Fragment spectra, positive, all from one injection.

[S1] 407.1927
dominant (>60%): 181.0973 [C9H13N2O2+], 182.0813 [C9H12NO3+], 208.1082 [C10H14N3O2+], 209.0922 [C10H13N2O3+], 389.1823 [C19H25N4O5+ (loss of H2O)]. major (25-60%): 83.0605 [C4H7N2+], 136.0758 [C8H10NO+], 165.0548 [C9H9O3+], 180.1132 [C9H14N3O+]. minor (5-25%): 84.0445 [C4H6NO+], 123.0441 [C7H7O2+], 129.0658 [C5H9N2O2+], 226.1188 [C10H16N3O3+], 279.1335 [C14H19N2O4+], 390.1669 [C19H24N3O6+ (loss of NH3)]. trace (<5%): 119.0492, 147.0440, 372.1533.
-> Ion formula C19H27N4O6+; adduct and structure open. Confidence 1.00. RT = 47 s

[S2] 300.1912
dominant (>60%): 187.1078 [C8H15N2O3+]. minor (5-25%): 86.0965 [C5H12N+], 183.1494 [C10H19N2O+], 211.1443 [C11H19N2O2+ (loss of C3H7NO2)], 300.1913 [C14H26N3O4+ precursor]. trace (<5%): 98.0601, 126.0550.
-> Likely formula C14H25N3O4 ([M+H]+, ion C14H26N3O4+). Confidence 0.96. RT = 47 s

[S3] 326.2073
dominant (>60%): 213.1235 [C10H17N2O3+]. major (25-60%): 183.1493 [C10H19N2O+], 211.1443 [C11H19N2O2+]. minor (5-25%): 86.0965 [C5H12N+], 98.0601 [C5H8NO+], 116.0706 [C5H10NO2+], 326.2071 [C16H28N3O4+ precursor]. trace (<5%): 126.0550 [C6H8NO2+].
-> Likely formula C16H27N3O4 ([M+H]+, ion C16H28N3O4+). Class: Polypeptides. Confidence 0.98. RT = 48 s.
Structure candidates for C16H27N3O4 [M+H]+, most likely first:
- Ile-Pro-Pro, CCC(C)C(N)C(=O)N1CCCC1C(=O)N1CCCC1C(=O)O, p=0.47
- Leu-Pro-Pro, CC(C)CC(N)C(=O)N1CCCC1C(=O)N1CCCC1C(=O)O, p=0.32
- other, p=0.21

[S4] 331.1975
dominant (>60%): 86.0965 [C5H12N+], 89.0710 [C3H9N2O+], 147.0765 [C5H11N2O3+], 183.0766 [C8H11N2O3+], 200.1030 [C8H14N3O3+]. major (25-60%): 102.0550 [C4H8NO2+], 132.1020 [C6H14NO2+], 154.0976 [C7H12N3O+], 157.1337 [C8H17N2O+], 166.0500 [C8H8NO3+], 186.1238 [C8H16N3O2+], 313.1866 [C14H25N4O4+ (loss of H2O)]. minor (5-25%): 83.0606 [C4H7N2+], 84.0445 [C4H6NO+], 155.0816 [C7H11N2O2+], 182.0927 [C8H12N3O2+], 197.1285 [C10H17N2O2+], 242.1500 [C11H20N3O3+ (loss of C3H7NO2)].
-> Likely formula C14H26N4O5 ([M+H]+, ion C14H27N4O5+). Class: Polypeptides. Confidence 0.97. RT = 50 s

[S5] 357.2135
dominant (>60%): 86.0965 [C5H12N+]. major (25-60%): 132.1019 [C6H14NO2+], 181.0973 [C9H13N2O2+], 208.1093 [C12H16O3+•], 209.0922 [C10H13N2O3+], 242.1500 [C11H20N3O3+], 339.2030 [C16H27N4O4+ (loss of H2O)]. minor (5-25%): 83.0605 [C4H7N2+], 84.0445 [C4H6NO+], 116.0706 [C5H10NO2+], 131.1179 [C6H15N2O+], 180.1132 [C9H14N3O+], 225.1236 [C11H17N2O3+], 226.1188 [C10H16N3O3+], 229.1548 [C11H21N2O3+]. trace (<5%): 183.1494 [C10H19N2O+], 227.1029, 244.1291.
-> Likely formula C16H28N4O5 ([M+H]+, ion C16H29N4O5+). Confidence 1.00. RT = 51 s.
Structure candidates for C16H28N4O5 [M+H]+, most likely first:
- Gln-Pro-Leu, CC(C)CC(NC(=O)C1CCCN1C(=O)C(N)CCC(N)=O)C(=O)O, p=0.27
- Gln-Pro-Ile, CCC(C)C(NC(=O)C1CCCN1C(=O)C(N)CCC(N)=O)C(=O)O, p=0.15
- other, p=0.58

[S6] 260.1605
dominant (>60%): 86.0965 [C5H12N+], 101.0710 [C4H9N2O+], 132.1019 [C6H14NO2+], 242.1500 [C11H20N3O3+ (loss of H2O)]. major (25-60%): 129.0659 [C5H9N2O2+], 197.1285 [C10H17N2O2+ (loss of CH5NO2)], 243.1339 [C11H19N2O4+ (loss of NH3)]. minor (5-25%): 83.0605 [C4H7N2+], 84.0445 [C4H6NO+], 130.0500 [C5H8NO3+], 143.1180, 147.0765, 189.1234, 196.1444. trace (<5%): 157.1340, 203.1393, 225.1236, 260.1609 [C11H22N3O4+ precursor].
-> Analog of gamma-Glutamylleucine (CC(C)CC(N=C(O)CCC(N)C(=O)O)C(=O)O); mass difference -0.9840, +HN -O. (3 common, 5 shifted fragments) That gives C11H21N3O4 ([M+H]+). The formula is firmer than the structure. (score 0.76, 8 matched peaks). RT = 51 s

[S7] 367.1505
dominant (>60%): 188.0707 [C11H10NO2+], 229.0973 [C13H13N2O2+]. major (25-60%): 144.0809 [C10H10N+], 146.0601 [C9H8NO+], 156.0810 [C11H10N+], 258.1122 [C15H16NO3+], 276.1230 [C15H18NO4+ (loss of C2H5NO3)], 332.1127 [C17H18NO6+ (loss of H2O + NH3)], 349.1399. minor (5-25%): 130.0652 [C9H8N+], 132.0809 [C9H10N+], 168.0811 [C12H10N+], 183.0917 [C12H11N2+], 202.0865 [C12H12NO2+], 218.0661 [C8H12NO6+], 230.0811 [C13H12NO3+], 303.1333 [C16H19N2O4+ (loss of CH2O2 + H2O)], 331.1290.
-> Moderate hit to 1-beta-D-Glucopyranosyl-L-tryptophan, NC(Cc1cn(C2OC(CO)C(O)C(O)C2O)c2ccccc12)C(=O)O; C17H22N2O7 as [M+H]+. The formula is firmer than the structure. Compound class: Nucleosides, nucleotides, and analogues / Nucleoside and nucleotide analogues. RT = 52 s

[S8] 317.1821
dominant (>60%): 86.0966 [C5H12N+], 132.1020 [C6H14NO2+]. major (25-60%): 168.0770 [C7H10N3O2+], 169.0609 [C7H9N2O3+], 186.0875 [C7H12N3O3+], 189.1233 [C8H17N2O3+], 299.1711 [C13H23N4O4+ (loss of H2O)]. minor (5-25%): 83.0605 [C4H7N2+], 84.0445 [C4H6NO+], 101.0711 [C4H9N2O+], 116.0707 [C5H10NO2+], 129.0659 [C5H9N2O2+], 140.0819 [C6H10N3O+], 141.0659 [C6H9N2O2+], 143.1181 [C7H15N2O+], 200.1397 [C9H18N3O2+], 246.1448 [C10H20N3O4+ (loss of C3H5NO)], 254.1501 [C12H20N3O3+ (loss of CH5NO2)].
-> Likely formula C13H24N4O5 ([M+H]+, ion C13H25N4O5+). Confidence 0.99. RT = 53 s

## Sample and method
Sample origin: Zea mays
Instrument: Q-Exactive
Preparation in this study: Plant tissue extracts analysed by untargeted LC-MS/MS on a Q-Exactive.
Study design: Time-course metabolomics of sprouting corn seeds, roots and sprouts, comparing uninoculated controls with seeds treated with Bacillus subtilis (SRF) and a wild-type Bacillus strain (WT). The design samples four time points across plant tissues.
Run details: material: seed; time: time point T1; treatment: uninoculated control
Data set: Corn Time Laps II
Keywords: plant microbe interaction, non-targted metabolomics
